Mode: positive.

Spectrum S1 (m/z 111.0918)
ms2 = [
    (81.045, 13, "C4H5N2+ (C2H6 lost)"),
    (96.876, 2),
    (100.098, 5),
    (111.092, 100, "precursor")
]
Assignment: Ion formula C6H11N2+; adduct and structure open. RT 591 s.

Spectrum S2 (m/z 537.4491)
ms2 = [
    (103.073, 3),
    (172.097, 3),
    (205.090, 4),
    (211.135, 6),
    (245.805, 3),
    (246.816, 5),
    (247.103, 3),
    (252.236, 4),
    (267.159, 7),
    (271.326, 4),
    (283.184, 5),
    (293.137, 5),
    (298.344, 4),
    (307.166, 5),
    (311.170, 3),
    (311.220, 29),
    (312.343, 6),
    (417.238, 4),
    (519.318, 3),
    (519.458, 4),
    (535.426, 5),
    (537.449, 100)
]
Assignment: Unknown. RT 579 s.

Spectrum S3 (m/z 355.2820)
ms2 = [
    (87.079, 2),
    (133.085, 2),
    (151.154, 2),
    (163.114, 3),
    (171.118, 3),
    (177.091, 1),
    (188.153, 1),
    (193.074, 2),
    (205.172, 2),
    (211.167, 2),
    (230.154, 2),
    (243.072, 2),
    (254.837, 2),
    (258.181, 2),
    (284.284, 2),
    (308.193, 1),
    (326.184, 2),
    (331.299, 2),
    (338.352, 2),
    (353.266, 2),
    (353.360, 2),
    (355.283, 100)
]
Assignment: Not annotated. RT 536 s.

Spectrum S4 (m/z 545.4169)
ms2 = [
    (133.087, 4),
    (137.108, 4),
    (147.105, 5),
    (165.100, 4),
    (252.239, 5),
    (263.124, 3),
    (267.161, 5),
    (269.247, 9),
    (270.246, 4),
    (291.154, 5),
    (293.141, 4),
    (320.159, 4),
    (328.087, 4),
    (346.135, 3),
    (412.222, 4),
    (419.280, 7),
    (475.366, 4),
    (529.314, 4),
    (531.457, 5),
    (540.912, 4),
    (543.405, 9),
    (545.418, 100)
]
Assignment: Unassigned. RT 544 s.

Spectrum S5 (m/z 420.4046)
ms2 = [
    (85.101, 13, "C6H13+"),
    (89.059, 13),
    (127.149, 6, "C9H19+"),
    (133.087, 17),
    (137.136, 6),
    (149.022, 13),
    (151.097, 40, "C6H15O4+"),
    (152.097, 9),
    (175.150, 6),
    (177.116, 7),
    (191.180, 7, "C14H23+"),
    (217.156, 6),
    (219.174, 6),
    (253.294, 6),
    (320.928, 6),
    (321.141, 11),
    (341.341, 8, "C22H45O2+ (C2H9NO2 lost)"),
    (391.736, 6),
    (403.378, 100, "C24H51O4+ (NH3 lost)"),
    (404.380, 19),
    (405.383, 7),
    (420.401, 10, "precursor")
]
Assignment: Likely formula C24H50O4 ([M+NH4]+, ion C24H54NO4+). RT 538 s.
Structure candidates for C24H50O4 [M+NH4]+, most likely first: 0.50 2-[2-(2-octadecoxyethoxy)ethoxy]ethanol, CCCCCCCCCCCCCCCCCCOCCOCCOCCO; 0.03 CC(C)CCCCCCCCCCCCCCCOCCOCCOCCO (in silico); 0.47 something else

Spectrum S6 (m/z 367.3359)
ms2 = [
    (95.085, 17, "C7H11+"),
    (107.084, 10),
    (109.102, 12, "C8H13+"),
    (111.118, 12, "C8H15+"),
    (117.070, 9, "C9H9+"),
    (121.099, 10),
    (125.134, 8),
    (131.087, 15),
    (133.101, 16, "C10H13+"),
    (145.102, 16, "C11H13+"),
    (147.117, 15, "C11H15+"),
    (151.154, 9),
    (157.101, 8, "C12H13+"),
    (159.117, 13, "C12H15+"),
    (173.132, 8, "C13H17+"),
    (199.153, 9),
    (213.164, 10, "C16H21+"),
    (227.180, 7, "C17H23+"),
    (241.199, 12),
    (247.241, 10, "C18H31+"),
    (261.255, 7),
    (367.337, 100, "precursor")
]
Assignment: Ion formula C27H43+; adduct and structure open. RT 500 s.
Structure candidates, most likely first: 0.12 20S-Hydroxycholesterol, CC(C)CCCC(C)(O)C1CCC2C3CC=C4CC(O)CCC4(C)C3CCC21C as [M+H-2H2O]+; 0.04 19-Hydroxycholesterol, CC(C)CCCC(C)C1CCC2C3CC=C4CC(O)CCC4(CO)C3CCC12C as [M+H-2H2O]+; 0.04 7alpha-Hydroxycholesterol, CC(C)CCCC(C)C1CCC2C3C(O)C=C4CC(O)CCC4(C)C3CCC12C as [M+H-2H2O]+; 0.04 Previtamin D3, CC1=C(C=CC2=CCCC3(C)C2CCC3C(C)CCCC(C)C)CC(O)CC1 as [M+H-H2O]+; 0.76 something else

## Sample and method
Listed for the study as a whole: Homo sapiens, environmental samples
MS platform: maXis
Preparation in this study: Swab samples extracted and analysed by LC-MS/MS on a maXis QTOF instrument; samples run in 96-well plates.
Sample metadata: material: house floor surface
Study: Amazon skin and environmental samples
